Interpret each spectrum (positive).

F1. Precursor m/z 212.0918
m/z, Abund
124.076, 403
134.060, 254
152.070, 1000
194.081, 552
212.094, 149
C10H14NO4+; most likely C10H13NO4 as [M+H]+. No structure assigned.
Ranked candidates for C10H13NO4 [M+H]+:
- CC(=O)OCc1c(CO)cnc(C)c1O 8%
- CC(=O)OCc1cnc(C)c(O)c1CO (in silico) 3%
- something else 89%
Assigned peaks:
- m/z 124.076 C7H10NO+
- m/z 134.060 C8H8NO+
- m/z 152.070 C8H10NO2+
- m/z 194.081 C10H12NO3+
- m/z 212.094 C10H14NO4+ precursor

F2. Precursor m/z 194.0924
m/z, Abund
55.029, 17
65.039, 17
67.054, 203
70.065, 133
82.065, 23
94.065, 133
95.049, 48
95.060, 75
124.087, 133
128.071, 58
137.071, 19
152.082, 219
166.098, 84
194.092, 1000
Ion formula C9H12N3O2+; adduct and structure open.
Assigned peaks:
- m/z 55.029 C2H3N2+
- m/z 65.039 C5H5+
- m/z 67.054 C5H7+
- m/z 70.065 C4H8N+
- m/z 82.065 C5H8N+
- m/z 94.065 C6H8N+
- m/z 95.049 C6H7O+
- m/z 95.060 C5H7N2+
- m/z 124.087 C6H10N3+
- m/z 128.071 C6H10NO2+
- m/z 137.071 C7H9N2O+
- m/z 152.082 C7H10N3O+
- m/z 166.098 C8H12N3O+
- m/z 194.092 C9H12N3O2+ precursor

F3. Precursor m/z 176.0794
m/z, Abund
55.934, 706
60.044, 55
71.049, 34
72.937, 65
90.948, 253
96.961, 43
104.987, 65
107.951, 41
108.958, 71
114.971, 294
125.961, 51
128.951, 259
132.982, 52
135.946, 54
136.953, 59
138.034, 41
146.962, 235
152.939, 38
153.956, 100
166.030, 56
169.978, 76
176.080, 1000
Not annotated.

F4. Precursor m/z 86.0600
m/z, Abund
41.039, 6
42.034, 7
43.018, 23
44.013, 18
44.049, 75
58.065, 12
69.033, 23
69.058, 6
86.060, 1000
C4H8NO+; most likely C4H7NO as [M+H]+. No structure assigned.
Assigned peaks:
- m/z 41.039 C3H5+
- m/z 42.034 C2H4N+
- m/z 43.018 C2H3O+
- m/z 44.013 CH2NO+
- m/z 44.049 C2H6N+
- m/z 58.065 C3H8N+
- m/z 69.033 C4H5O+
- m/z 86.060 C4H8NO+ precursor

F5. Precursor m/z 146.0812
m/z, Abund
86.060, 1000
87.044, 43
Ion formula C6H12NO3+; adduct and structure open.
Assigned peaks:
- m/z 86.060 C4H8NO+
- m/z 87.044 C4H7O2+

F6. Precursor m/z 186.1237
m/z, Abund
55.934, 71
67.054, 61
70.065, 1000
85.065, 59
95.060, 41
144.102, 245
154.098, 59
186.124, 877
C8H16N3O2+; most likely C8H15N3O2 as [M+H]+. No structure assigned.
Ranked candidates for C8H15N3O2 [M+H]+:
- methyl 2-(1-carbamimidoylpyrrolidin-2-yl)acetate, COC(=O)CC1CCCN1C(=N)N 41%
- something else 59%
Assigned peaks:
- m/z 67.054 C5H7+
- m/z 70.065 C4H8N+
- m/z 85.065 C5H9O+
- m/z 95.060 C5H7N2+
- m/z 144.102 C7H14NO2+
- m/z 154.098 C7H12N3O+
- m/z 186.124 C8H16N3O2+ precursor

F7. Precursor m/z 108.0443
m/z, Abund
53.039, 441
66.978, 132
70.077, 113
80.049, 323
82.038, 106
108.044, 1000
C6H6NO+; most likely C6H5NO as [M+H]+. No structure assigned.
Ranked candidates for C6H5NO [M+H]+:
- Pyridine-3-carbaldehyde, O=Cc1cccnc1 17%
- something else 83%
Assigned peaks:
- m/z 53.039 C4H5+
- m/z 80.049 C5H6N+
- m/z 108.044 C6H6NO+ precursor

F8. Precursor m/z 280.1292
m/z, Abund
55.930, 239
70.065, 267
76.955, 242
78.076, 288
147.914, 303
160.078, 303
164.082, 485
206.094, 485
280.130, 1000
No confident match or formula.

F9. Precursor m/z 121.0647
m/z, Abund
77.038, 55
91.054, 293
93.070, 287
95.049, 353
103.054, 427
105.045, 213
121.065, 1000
Ion formula C8H9O+; adduct and structure open.
Assigned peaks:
- m/z 77.038 C6H5+
- m/z 91.054 C7H7+
- m/z 93.070 C7H9+
- m/z 95.049 C6H7O+
- m/z 103.054 C8H7+
- m/z 121.065 C8H9O+ precursor

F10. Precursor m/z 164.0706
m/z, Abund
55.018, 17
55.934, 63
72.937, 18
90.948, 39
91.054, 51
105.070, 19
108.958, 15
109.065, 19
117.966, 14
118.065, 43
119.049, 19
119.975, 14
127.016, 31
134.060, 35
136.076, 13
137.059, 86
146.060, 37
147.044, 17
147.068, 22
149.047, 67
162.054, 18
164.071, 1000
Ion formula C9H10NO2+; adduct and structure open.
Assigned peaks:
- m/z 55.018 C3H3O+
- m/z 91.054 C7H7+
- m/z 105.070 C8H9+
- m/z 109.065 C7H9O+
- m/z 118.065 C8H8N+
- m/z 119.049 C8H7O+
- m/z 134.060 C8H8NO+
- m/z 136.076 C8H10NO+
- m/z 137.059 C8H9O2+
- m/z 146.060 C9H8NO+
- m/z 147.044 C9H7O2+
- m/z 147.068 C9H9NO+•
- m/z 149.047 C8H7NO2+•
- m/z 164.071 C9H10NO2+ precursor

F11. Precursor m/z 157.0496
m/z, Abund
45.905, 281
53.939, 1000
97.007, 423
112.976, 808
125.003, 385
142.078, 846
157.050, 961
No confident match or formula.

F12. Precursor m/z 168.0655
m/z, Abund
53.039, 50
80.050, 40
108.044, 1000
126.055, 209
C8H10NO3+; most likely C8H9NO3 as [M+H]+. No structure assigned.
Ranked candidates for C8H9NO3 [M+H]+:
- 3-Hydroxyacetaminophen, CC(=O)Nc1ccc(O)c(O)c1 49%
- N-(1-hydroxy-4-oxocyclohexa-2,5-dien-1-yl)acetamide, CC(=O)NC1(O)C=CC(=O)C=C1 3%
- something else 48%
Assigned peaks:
- m/z 53.039 C4H5+
- m/z 80.050 C5H6N+
- m/z 108.044 C6H6NO+
- m/z 126.055 C6H8NO2+

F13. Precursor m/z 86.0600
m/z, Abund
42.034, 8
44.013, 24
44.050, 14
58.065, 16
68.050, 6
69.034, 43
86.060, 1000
Ion formula C4H8NO+; adduct and structure open.
Assigned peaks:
- m/z 42.034 C2H4N+
- m/z 44.013 CH2NO+
- m/z 44.050 C2H6N+
- m/z 58.065 C3H8N+
- m/z 68.050 C4H6N+
- m/z 69.034 C4H5O+
- m/z 86.060 C4H8NO+ precursor

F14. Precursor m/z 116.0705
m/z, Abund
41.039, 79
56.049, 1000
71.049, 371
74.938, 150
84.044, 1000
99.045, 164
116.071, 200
Ion formula C5H10NO2+; adduct and structure open.
Assigned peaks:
- m/z 41.039 C3H5+
- m/z 56.049 C3H6N+
- m/z 71.049 C4H7O+
- m/z 84.044 C4H6NO+
- m/z 99.045 C5H7O2+
- m/z 116.071 C5H10NO2+ precursor

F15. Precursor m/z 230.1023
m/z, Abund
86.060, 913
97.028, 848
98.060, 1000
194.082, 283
Ion formula C10H16NO5+; adduct and structure open.
Ranked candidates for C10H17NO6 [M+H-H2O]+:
- 1-[(2,3,4,5-tetrahydroxyoxan-2-yl)methyl]pyrrolidin-2-one, O=C1CCCN1CC1(O)OCC(O)C(O)C1O 7%
- O=C1CCCN1CC1(O)OC(CO)C(O)C1O (in silico) 3%
- something else 90%
Assigned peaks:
- m/z 86.060 C4H8NO+
- m/z 97.028 C5H5O2+
- m/z 98.060 C5H8NO+
- m/z 194.082 C10H12NO3+

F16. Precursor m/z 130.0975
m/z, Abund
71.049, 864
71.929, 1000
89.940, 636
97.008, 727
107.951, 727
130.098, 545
Not annotated.

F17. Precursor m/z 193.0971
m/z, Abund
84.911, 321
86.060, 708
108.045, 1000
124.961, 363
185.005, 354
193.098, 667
Ion formula C10H13N2O2+; adduct and structure open.
Assigned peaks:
- m/z 86.060 C4H8NO+
- m/z 108.045 C6H6NO+
- m/z 193.098 C10H13N2O2+ precursor

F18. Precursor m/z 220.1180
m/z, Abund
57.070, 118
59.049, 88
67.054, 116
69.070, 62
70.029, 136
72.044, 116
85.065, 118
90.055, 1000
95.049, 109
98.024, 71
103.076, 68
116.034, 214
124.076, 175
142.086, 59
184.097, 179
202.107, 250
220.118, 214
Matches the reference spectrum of pantothenic acid. Formula C9H17NO5, ion [M+H]+, structure CC(C)(CO)C(O)C(=O)NCCC(=O)O. Isomers are not excluded.
Assigned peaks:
- m/z 57.070 C4H9+
- m/z 59.049 C3H7O+
- m/z 67.054 C5H7+
- m/z 69.070 C5H9+
- m/z 70.029 C3H4NO+
- m/z 72.044 C3H6NO+
- m/z 85.065 C5H9O+
- m/z 90.055 C3H8NO2+
- m/z 95.049 C6H7O+
- m/z 98.024 C4H4NO2+
- m/z 103.076 C5H11O2+ (piece *C(O)C(C)(C)CO)
- m/z 116.034 C4H6NO3+ (piece *C(=O)NCCC(=O)O)
- m/z 124.076 C7H10NO+
- m/z 142.086 C7H12NO2+
- m/z 184.097 C9H14NO3+
- m/z 202.107 C9H16NO4+
- m/z 220.118 C9H18NO5+ precursor

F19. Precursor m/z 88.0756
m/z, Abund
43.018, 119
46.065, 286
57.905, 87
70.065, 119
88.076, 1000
C4H10NO+; most likely C4H9NO as [M+H]+. No structure assigned.
Ranked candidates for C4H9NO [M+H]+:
- Dimethylacetamide, CC(=O)N(C)C 37%
- N-ethylacetamide, CCNC(C)=O 11%
- something else 52%
Assigned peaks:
- m/z 43.018 C2H3O+
- m/z 46.065 C2H8N+
- m/z 70.065 C4H8N+
- m/z 88.076 C4H10NO+ precursor

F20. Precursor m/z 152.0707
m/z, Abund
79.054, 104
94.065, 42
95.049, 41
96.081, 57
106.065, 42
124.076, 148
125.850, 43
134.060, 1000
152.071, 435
Ion formula C8H10NO2+; adduct and structure open.
Assigned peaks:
- m/z 79.054 C6H7+
- m/z 94.065 C6H8N+
- m/z 95.049 C6H7O+
- m/z 96.081 C6H10N+
- m/z 106.065 C7H8N+
- m/z 124.076 C7H10NO+
- m/z 134.060 C8H8NO+
- m/z 152.071 C8H10NO2+ precursor

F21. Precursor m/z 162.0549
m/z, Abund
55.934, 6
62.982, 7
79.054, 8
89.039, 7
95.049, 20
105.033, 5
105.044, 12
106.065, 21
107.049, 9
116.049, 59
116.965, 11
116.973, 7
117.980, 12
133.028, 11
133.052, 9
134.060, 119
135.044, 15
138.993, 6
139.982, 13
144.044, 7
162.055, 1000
C9H8NO2+; most likely C9H7NO2 as [M+H]+. No structure assigned.
Ranked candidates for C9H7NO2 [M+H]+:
- Quinoline-4,8-diol, Oc1ccnc2c(O)cccc12 6%
- quinoline-2,6-diol, Oc1ccc2nc(O)ccc2c1 5%
- 1,5-isoquinolinediol, O=c1[nH]ccc2c(O)cccc12 4%
- 4,6-Dihydroxyquinoline, O=c1cc[nH]c2ccc(O)cc12 4%
- something else 81%
Assigned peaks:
- m/z 79.054 C6H7+
- m/z 89.039 C7H5+
- m/z 95.049 C6H7O+
- m/z 105.033 C7H5O+
- m/z 106.065 C7H8N+
- m/z 107.049 C7H7O+
- m/z 116.049 C8H6N+
- m/z 133.028 C8H5O2+
- m/z 134.060 C8H8NO+
- m/z 135.044 C8H7O2+
- m/z 144.044 C9H6NO+
- m/z 162.055 C9H8NO2+ precursor

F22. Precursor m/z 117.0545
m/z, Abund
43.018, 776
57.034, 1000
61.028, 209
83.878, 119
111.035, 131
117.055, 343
C5H9O3+; most likely C5H8O3 as [M+H]+. No structure assigned.
Ranked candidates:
- Acetoxyacetone, CC(=O)COC(C)=O as [M+H]+ 7%
- Methyl acetoacetate, COC(=O)CC(C)=O as [M+H]+ 6%
- oxetan-2-yl acetate, CC(=O)OC1CCO1 as [M+H]+ 5%
- Glycerine acetate, CC(=O)OCC(O)CO as [M+H-H2O]+ 4%
- something else 78%
Assigned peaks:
- m/z 43.018 C2H3O+
- m/z 57.034 C3H5O+
- m/z 61.028 C2H5O2+
- m/z 117.055 C5H9O3+ precursor

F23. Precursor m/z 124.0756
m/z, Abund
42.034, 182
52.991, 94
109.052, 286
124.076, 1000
C7H10NO+; most likely C7H9NO as [M+H]+. No structure assigned.
Ranked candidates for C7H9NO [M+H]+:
- o-Anisidine, COc1ccccc1N 27%
- 4-(Methylamino)phenol, CNc1ccc(O)cc1 4%
- N-(2-methylcyclohexa-2,5-dien-1-ylidene)hydroxylamine, CC1=CCC=CC1=NO 3%
- something else 66%
Assigned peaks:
- m/z 42.034 C2H4N+
- m/z 109.052 C6H7NO+•
- m/z 124.076 C7H10NO+ precursor

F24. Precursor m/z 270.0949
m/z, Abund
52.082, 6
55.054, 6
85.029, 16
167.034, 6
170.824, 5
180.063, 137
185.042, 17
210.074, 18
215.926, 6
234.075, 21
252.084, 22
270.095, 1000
C10H17NNaO6+; most likely C10H17NO6 as [M+Na]+. No structure assigned.
Assigned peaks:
- m/z 55.054 C4H7+
- m/z 85.029 C4H5O2+
- m/z 167.034 C8H7O4+
- m/z 180.063 C7H11NNaO3+
- m/z 185.042 C6H10NaO5+
- m/z 210.074 C8H13NNaO4+
- m/z 252.084 C10H15NNaO5+
- m/z 270.095 C10H17NNaO6+ precursor

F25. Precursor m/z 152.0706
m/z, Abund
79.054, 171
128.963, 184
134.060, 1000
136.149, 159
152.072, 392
C8H10NO2+; most likely C8H9NO2 as [M+H]+. No structure assigned.
Ranked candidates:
- N-Methylanthranilic Acid, CNc1ccccc1C(=O)O as [M+H]+ 14%
- pyridoxine, Cc1ncc(CO)c(CO)c1O as [M+H-H2O]+ 5%
- 2-Amino-3-methylbenzoic acid, Cc1cccc(C(=O)O)c1N as [M+H]+ 4%
- something else 77%
Assigned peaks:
- m/z 79.054 C6H7+
- m/z 134.060 C8H8NO+
- m/z 152.072 C8H10NO2+ precursor
